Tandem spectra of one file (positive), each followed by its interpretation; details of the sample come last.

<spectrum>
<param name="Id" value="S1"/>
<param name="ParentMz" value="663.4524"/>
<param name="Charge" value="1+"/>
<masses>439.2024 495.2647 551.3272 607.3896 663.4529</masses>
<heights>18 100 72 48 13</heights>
<assignment>"C26H32O4P+" "" "C34H48O4P+" "C38H56O4P+" "precursor"</assignment>
</spectrum>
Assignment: Level 2: Tris(2,4-di-tert-butylphenyl)phosphate | C42H63O4P | [M+H]+ | CC(C)(C)c1ccc(OP(=O)(Oc2ccc(C(C)(C)C)cc2C(C)(C)C)Oc2ccc(C(C)(C)C)cc2C(C)(C)C)c(C(C)(C)C)c1. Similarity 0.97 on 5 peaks. Eluted at 852 s. CE 25.

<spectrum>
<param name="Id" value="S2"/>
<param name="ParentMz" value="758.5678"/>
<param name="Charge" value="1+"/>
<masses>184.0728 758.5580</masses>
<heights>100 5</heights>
<assignment>"C5H15NO4P+" ""</assignment>
</spectrum>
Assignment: Lipid: PC 34:2 (C42H80NO8P, [M+H]+). Eluted at 853 s. CE 25.

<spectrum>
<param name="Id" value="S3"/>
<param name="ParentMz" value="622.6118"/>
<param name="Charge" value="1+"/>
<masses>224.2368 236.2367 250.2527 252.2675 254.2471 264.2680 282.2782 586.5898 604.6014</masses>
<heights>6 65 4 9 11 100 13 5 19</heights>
<assignment>"C15H30N+" "C16H30N+" "" "" "C16H32NO+" "C18H34N+" "" "" "C40H78NO2+"</assignment>
</spectrum>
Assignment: Lipid: Cer 40:1;O2 (C40H79NO3, [M+H]+). Only the total of carbons and double bonds is known. Eluted at 853 s. CE 25.

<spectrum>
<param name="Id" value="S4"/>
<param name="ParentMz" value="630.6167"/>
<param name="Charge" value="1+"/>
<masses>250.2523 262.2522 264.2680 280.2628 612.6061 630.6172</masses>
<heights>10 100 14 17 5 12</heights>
<assignment>"C17H32N+" "C18H32N+" "C18H34N+" "C18H34NO+" "" "precursor"</assignment>
</spectrum>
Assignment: Ion C42H80NO2+, likely [M+H-H2O]+ of C42H81NO3; structure open. Eluted at 854 s. CE 25.

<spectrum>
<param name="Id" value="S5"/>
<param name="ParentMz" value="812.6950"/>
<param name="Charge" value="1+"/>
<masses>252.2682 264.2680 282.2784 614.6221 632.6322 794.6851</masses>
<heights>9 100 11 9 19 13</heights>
<assignment>"C17H34N+" "C18H34N+" "C18H36NO+" "C42H80NO+" "" "C48H92NO7+"</assignment>
</spectrum>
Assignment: Fragments are those of a hexosylceramide. Mass fits HexCer 18:1;O2/24:0, C48H93NO8, as [M+H]+. Eluted at 854 s. CE 25.

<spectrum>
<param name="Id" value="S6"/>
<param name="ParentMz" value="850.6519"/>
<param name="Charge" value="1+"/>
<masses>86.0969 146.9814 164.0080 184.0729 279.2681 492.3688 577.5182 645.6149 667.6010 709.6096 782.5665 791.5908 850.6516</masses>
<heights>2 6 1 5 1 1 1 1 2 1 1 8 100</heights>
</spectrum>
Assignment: Unknown. Eluted at 854 s. CE 25.

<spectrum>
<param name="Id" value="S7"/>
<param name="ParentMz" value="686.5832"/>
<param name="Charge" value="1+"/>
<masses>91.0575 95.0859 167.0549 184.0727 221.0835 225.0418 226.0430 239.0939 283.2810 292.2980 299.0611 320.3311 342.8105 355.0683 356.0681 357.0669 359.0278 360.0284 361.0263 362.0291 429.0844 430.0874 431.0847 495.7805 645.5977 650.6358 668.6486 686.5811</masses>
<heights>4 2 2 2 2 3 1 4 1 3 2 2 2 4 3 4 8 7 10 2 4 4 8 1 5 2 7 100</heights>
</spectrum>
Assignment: No annotation. Eluted at 854 s. CE 25.

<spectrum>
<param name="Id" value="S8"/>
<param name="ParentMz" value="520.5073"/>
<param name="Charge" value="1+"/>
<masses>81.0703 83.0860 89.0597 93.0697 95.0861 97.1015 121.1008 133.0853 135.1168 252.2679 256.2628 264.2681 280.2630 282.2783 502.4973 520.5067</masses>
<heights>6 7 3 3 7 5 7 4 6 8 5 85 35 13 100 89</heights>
<assignment>"C6H9+" "C6H11+" "" "" "C7H11+" "C7H13+" "C9H13+" "" "C10H15+" "C17H34N+" "C16H34NO+" "C18H34N+" "C18H34NO+" "" "C34H64NO+" "precursor"</assignment>
</spectrum>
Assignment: Head-group and chain ions give ceramide: Cer 18:1;O2/16:0, C34H67NO3, [M+H-H2O]+. Eluted at 854 s. CE 25.

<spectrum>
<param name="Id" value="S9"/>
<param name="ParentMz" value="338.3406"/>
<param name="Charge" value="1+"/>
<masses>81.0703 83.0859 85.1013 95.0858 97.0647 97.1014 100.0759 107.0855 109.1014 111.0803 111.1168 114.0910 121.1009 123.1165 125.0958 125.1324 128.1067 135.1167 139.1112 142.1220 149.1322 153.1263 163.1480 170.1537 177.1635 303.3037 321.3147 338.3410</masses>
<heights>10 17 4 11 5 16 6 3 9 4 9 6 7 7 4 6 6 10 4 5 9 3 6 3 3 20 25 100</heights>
<assignment>"C6H9+" "C6H11+" "C6H13+" "C7H11+" "C6H9O+" "C7H13+" "C5H10NO+" "C8H11+" "C8H13+" "C7H11O+" "C8H15+" "C6H12NO+" "C9H13+" "C9H15+" "C8H13O+" "C9H17+" "C7H14NO+" "C10H15+" "C9H15O+" "C8H16NO+" "C11H17+" "" "C12H19+" "C10H20NO+" "C13H21+" "" "C22H41O+" "precursor"</assignment>
</spectrum>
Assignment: Ion C22H44NO+, likely [M+H]+ of C22H43NO; structure open. Eluted at 854 s. CE 25.

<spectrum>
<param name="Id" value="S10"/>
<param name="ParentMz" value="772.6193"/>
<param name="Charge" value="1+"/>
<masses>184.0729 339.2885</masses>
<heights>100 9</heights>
<assignment>"C5H15NO4P+" ""</assignment>
</spectrum>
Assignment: Lipid: PC O-36:2 (C44H86NO7P, [M+H]+). Sum composition; the individual chains are not resolved. Eluted at 855 s. CE 25.

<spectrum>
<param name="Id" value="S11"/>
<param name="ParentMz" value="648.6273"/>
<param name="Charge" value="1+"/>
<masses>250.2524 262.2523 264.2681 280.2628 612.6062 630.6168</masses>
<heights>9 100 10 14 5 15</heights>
<assignment>"C17H32N+" "C18H32N+" "C18H34N+" "C18H34NO+" "" ""</assignment>
</spectrum>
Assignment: Ion C42H82NO3+, likely [M+H]+ of C42H81NO3; structure open. Eluted at 855 s. CE 25.

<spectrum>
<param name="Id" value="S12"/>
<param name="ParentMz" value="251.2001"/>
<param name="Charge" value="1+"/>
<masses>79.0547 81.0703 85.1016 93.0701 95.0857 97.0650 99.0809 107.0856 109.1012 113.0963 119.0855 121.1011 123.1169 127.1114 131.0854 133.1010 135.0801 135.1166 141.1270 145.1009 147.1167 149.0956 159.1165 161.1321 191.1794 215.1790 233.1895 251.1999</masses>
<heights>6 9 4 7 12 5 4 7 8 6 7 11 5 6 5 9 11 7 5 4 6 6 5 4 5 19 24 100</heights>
<assignment>"C6H7+" "C6H9+" "C6H13+" "C7H9+" "C7H11+" "C6H9O+" "C6H11O+" "C8H11+" "C8H13+" "C7H13O+" "C9H11+" "C9H13+" "C9H15+" "C8H15O+" "C10H11+" "C10H13+" "C9H11O+" "C10H15+" "C9H17O+" "" "C11H15+" "C10H13O+" "" "C12H17+" "C14H23+" "C16H23+" "C16H25O+" "precursor"</assignment>
</spectrum>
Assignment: Ion formula C16H27O2+; adduct and structure open. Eluted at 855 s. CE 25.

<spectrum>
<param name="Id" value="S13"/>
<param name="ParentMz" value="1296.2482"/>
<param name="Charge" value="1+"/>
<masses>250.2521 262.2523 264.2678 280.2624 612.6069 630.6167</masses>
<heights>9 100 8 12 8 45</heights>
<assignment>"" "C18H32N+" "" "" "" ""</assignment>
</spectrum>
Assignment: Ion formula C84H163N2O6+; adduct and structure open. Another ion of the same compound would help confirm this. Eluted at 855 s. CE 25.

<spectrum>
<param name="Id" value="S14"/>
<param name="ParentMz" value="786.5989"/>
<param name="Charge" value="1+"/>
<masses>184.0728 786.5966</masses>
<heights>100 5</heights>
<assignment>"C5H15NO4P+" "precursor"</assignment>
</spectrum>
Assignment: Ion formula C44H85NO8P+; adduct and structure open. Eluted at 856 s. CE 25.

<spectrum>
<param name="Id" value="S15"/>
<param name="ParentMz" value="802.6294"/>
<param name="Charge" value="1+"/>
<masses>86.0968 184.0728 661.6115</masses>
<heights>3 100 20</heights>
<assignment>"" "C5H15NO4P+" "C43H81O4+"</assignment>
</spectrum>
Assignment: Ion formula C45H89NO8P+; adduct and structure open. Eluted at 856 s. CE 25.

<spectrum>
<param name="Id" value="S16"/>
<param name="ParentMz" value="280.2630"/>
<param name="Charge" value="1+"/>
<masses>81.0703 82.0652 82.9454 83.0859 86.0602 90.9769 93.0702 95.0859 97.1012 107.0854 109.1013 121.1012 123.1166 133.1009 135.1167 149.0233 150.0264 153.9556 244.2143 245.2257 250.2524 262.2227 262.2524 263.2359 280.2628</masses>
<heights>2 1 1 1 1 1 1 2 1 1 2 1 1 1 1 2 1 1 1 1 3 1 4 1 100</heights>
<assignment>"C6H9+" "C5H8N+" "" "C6H11+" "C4H8NO+" "" "C7H9+" "C7H11+" "C7H13+" "C8H11+" "C8H13+" "C9H13+" "C9H15+" "C10H13+" "C10H15+" "" "" "" "" "C18H29+" "C17H32N+" "" "C18H32N+" "" "precursor"</assignment>
</spectrum>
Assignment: Ion formula C18H34NO+; adduct and structure open. Eluted at 856 s. CE 25.

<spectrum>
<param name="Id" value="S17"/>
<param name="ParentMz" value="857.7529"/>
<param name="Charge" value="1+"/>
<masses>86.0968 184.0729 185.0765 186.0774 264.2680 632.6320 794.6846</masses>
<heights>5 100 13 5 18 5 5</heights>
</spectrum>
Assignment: No annotation. Eluted at 856 s. CE 25.

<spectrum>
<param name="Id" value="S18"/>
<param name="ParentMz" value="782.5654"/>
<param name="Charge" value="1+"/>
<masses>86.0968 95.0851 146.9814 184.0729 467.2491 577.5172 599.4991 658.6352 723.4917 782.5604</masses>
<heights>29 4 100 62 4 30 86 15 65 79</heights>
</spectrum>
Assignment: Unassigned. Eluted at 857 s. CE 25.

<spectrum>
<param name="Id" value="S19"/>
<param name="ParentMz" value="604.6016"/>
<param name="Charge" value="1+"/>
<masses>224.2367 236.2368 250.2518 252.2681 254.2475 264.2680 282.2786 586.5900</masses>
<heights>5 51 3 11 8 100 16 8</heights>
<assignment>"C15H30N+" "C16H30N+" "" "C17H34N+" "C16H32NO+" "C18H34N+" "C18H36NO+" ""</assignment>
</spectrum>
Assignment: Ion formula C40H78NO2+; adduct and structure open. Eluted at 857 s. CE 25.

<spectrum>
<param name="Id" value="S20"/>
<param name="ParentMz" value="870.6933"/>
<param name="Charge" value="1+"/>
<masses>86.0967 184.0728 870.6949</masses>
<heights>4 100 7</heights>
<assignment>"" "C5H15NO4P+" "precursor"</assignment>
</spectrum>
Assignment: Ion C50H97NO8P+, likely [M+H]+ of C50H96NO8P; structure open. Likely class: Glycerophospholipids. Eluted at 857 s. CE 25.

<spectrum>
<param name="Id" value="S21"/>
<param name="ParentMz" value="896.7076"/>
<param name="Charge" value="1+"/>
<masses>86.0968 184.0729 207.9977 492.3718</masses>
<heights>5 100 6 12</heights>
<assignment>"C5H12N+" "C5H15NO4P+" "" "C30H53O3P+•"</assignment>
</spectrum>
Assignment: Lipid: PC 44:3 (C52H98NO8P, [M+H]+). Sum composition; the individual chains are not resolved. Eluted at 857 s. CE 25.

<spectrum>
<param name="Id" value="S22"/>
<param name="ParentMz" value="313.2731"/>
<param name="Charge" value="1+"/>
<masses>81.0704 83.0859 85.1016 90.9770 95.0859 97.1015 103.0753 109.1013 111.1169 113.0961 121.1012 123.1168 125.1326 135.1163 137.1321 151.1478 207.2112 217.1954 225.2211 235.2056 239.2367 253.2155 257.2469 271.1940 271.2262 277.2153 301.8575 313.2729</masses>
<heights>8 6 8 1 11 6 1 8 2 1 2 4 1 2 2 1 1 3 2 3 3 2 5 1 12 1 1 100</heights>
<assignment>"C6H9+" "C6H11+" "C6H13+" "" "C7H11+" "C7H13+" "C5H11O2+" "C8H13+" "C8H15+" "C7H13O+" "C9H13+" "C9H15+" "C9H17+" "C10H15+" "C10H17+" "C11H19+" "C15H27+" "C16H25+" "C15H29O+" "C16H27O+" "C16H31O+" "C16H29O2+" "C16H33O2+" "" "C16H31O3+" "" "" "precursor"</assignment>
</spectrum>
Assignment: Ion formula C19H37O3+; adduct and structure open. Eluted at 857 s. CE 25.

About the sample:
Sample origin: Homo sapiens
Instrument: ABI Sciex 6600 TripleTOF
Study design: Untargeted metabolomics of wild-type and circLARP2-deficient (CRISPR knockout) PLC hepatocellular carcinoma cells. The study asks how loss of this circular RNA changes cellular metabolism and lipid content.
Genotype: wild type
Material: Cultured cells
Strain: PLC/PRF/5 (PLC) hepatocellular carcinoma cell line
Run details: chromatography: HILIC; ACQUITY UPLC BEH Amide (100 x 2.1mm,1.7um)
Data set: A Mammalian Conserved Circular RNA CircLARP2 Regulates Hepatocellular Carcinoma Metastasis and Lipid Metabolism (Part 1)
